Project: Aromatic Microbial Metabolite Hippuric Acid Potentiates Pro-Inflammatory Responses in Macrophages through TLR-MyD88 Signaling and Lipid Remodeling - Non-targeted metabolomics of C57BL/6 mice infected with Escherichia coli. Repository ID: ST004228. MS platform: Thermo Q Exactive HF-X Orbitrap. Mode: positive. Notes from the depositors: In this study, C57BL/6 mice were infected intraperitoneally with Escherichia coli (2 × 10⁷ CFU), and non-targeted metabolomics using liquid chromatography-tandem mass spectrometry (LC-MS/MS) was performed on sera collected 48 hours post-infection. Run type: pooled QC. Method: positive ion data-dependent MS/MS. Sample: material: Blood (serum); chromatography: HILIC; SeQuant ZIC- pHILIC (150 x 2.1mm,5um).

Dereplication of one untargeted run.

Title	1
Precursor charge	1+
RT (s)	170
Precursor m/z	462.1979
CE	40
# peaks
(209.1172, 100) "C12H17O3+"
(251.1284, 58) "C14H19O4+"
(126.0223, 38)
(337.2531, 31)
(319.2425, 12)
(199.1484, 10) "C15H19+"
(159.1174, 9) "C12H15+"
(227.1443, 8) "C16H19O+"
(269.1385, 8) "C14H21O5+ loss of C6H11NO6"
(153.0547, 7) "C8H9O3+"
END
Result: C20H32NO11+; most likely C20H28O11 as [M+NH4]+. No structure assigned.

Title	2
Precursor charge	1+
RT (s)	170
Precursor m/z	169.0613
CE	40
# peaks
(123.0556, 100) "C6H7N2O+ loss of CH2O2"
(125.0713, 31) "C6H9N2O+ loss of CO2"
(169.0609, 26) "C7H9N2O3+ precursor"
(97.0764, 20) "C5H9N2+ loss of C2O3"
(109.0652, 7)
(96.0686, 7)
(84.0446, 4) "C4H6NO+ loss of C3H3NO2"
(81.0702, 4) "C6H9+ loss of CN2O3"
(95.0607, 4) "C5H7N2+ loss of C2H2O3"
END
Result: C7H9N2O3+; most likely C7H8N2O3 as [M+H]+. No structure assigned.
Ranked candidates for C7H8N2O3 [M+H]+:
3-(1-methylimidazol-4-yl)-2-oxopropanoic acid, Cn1cnc(CC(=O)C(=O)O)c1 31%
not listed 69%

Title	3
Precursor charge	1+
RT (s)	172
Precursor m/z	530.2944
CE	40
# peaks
(87.0555, 100) "C3H7N2O+"
(86.0967, 73) "C5H12N+"
(286.1149, 71) "C10H16N5O5+"
(172.0724, 61) "C6H10N3O3+"
(399.1975, 60)
(127.0505, 28) "C5H7N2O2+"
(269.0891, 26) "C10H13N4O5+"
(159.0771, 24) "C6H11N2O3+"
(155.0454, 21) "C6H7N2O3+"
(70.0289, 20) "C3H4NO+"
END
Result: C22H40N7O8+; most likely C22H39N7O8 as [M+H]+. No structure assigned. Class: Polypeptides.

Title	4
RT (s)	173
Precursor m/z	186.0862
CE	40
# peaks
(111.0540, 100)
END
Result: Unknown.

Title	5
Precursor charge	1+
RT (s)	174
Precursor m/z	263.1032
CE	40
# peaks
(157.0764, 100) "C10H9N2+ loss of C3H6O4"
(175.0870, 60) "C10H11N2O+ loss of C3H4O3"
(158.0604, 43) "C10H8NO+ loss of C3H7NO3"
(130.0655, 34) "C9H8N+ loss of C4H7NO4"
(221.0930, 24) "C11H13N2O3+ loss of C2H2O"
(203.0823, 23) "C11H11N2O2+ loss of C2H4O2"
(132.0446, 17) "C8H6NO+ loss of C5H9NO3"
(245.0925, 15) "C13H13N2O3+ loss of H2O"
(217.0977, 10) "C12H13N2O2+ loss of CH2O2"
(263.1049, 9) "C13H15N2O4+ precursor"
END
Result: C13H15N2O4+; most likely C13H14N2O4 as [M+H]+. No structure assigned.
Ranked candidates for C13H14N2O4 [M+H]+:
CC(=O)N1C(C(=O)O)CC2(O)c3ccccc3NC12 40%
2-acetamido-3-(2-oxo-1,3-dihydroindol-3-yl)propanoic acid, CC(=O)NC(CC1C(=O)Nc2ccccc21)C(=O)O 16%
not listed 44%

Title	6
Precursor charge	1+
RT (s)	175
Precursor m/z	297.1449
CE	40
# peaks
(297.1451, 100) "C14H21N2O5+ precursor"
(192.1023, 49) "C11H14NO2+ loss of C3H7NO3"
(126.0554, 18) "C6H8NO2+ loss of C8H13NO3"
(210.1129, 14) "C11H16NO3+ loss of C3H5NO2"
(283.0304, 13)
(84.0809, 11) "C5H10N+"
(267.0003, 11)
(255.1346, 10) "C12H19N2O4+ loss of C2H2O"
(194.1180, 7) "C11H16NO2+ loss of C3H5NO3"
(281.0517, 6)
END
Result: C14H21N2O5+; most likely C14H20N2O5 as [M+H]+. No structure assigned.
Ranked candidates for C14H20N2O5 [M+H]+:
CC(=O)NC(CCCCn1cc(O)c(=O)cc1C)C(=O)O (in silico) 7%
CC(=O)NC(CCCCn1ccc(=O)c(O)c1C)C(=O)O (in silico) 5%
CC(=O)NC(CCCCNCC(=O)c1ccco1)C(=O)O (in silico) 4%
not listed 84%

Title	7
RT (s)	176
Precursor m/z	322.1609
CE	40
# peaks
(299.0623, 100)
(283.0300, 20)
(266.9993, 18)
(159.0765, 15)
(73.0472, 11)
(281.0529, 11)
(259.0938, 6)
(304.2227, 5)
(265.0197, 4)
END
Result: No annotation.

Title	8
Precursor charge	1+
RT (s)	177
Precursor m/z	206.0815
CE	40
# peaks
(118.0654, 100) "C8H8N+ from *c1c[nH]c2ccccc12"
(206.0816, 86) "C11H12NO3+ precursor"
(130.0655, 84) "C9H8N+ indolylmethyl (quinolinium)"
(188.0709, 82) "C11H10NO2+ loss of H2O"
(160.0760, 78) "C10H10NO+ loss of CH2O2"
(146.0603, 53) "C9H8NO+ loss of C2H4O2"
(170.0605, 46) "C11H8NO+ loss of 2 H2O"
(132.0810, 27) "C9H10N+ from *Cc1c[nH]c2ccccc12"
(144.0811, 14) "C10H10N+ loss of CH2O3"
(142.0653, 11) "C10H8N+ loss of CH2O2 + H2O"
END
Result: C11H11NO3, seen as [M+H]+. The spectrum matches Indolelactic acid, O=C(O)C(O)Cc1c[nH]c2ccccc12 (MSI level 2).
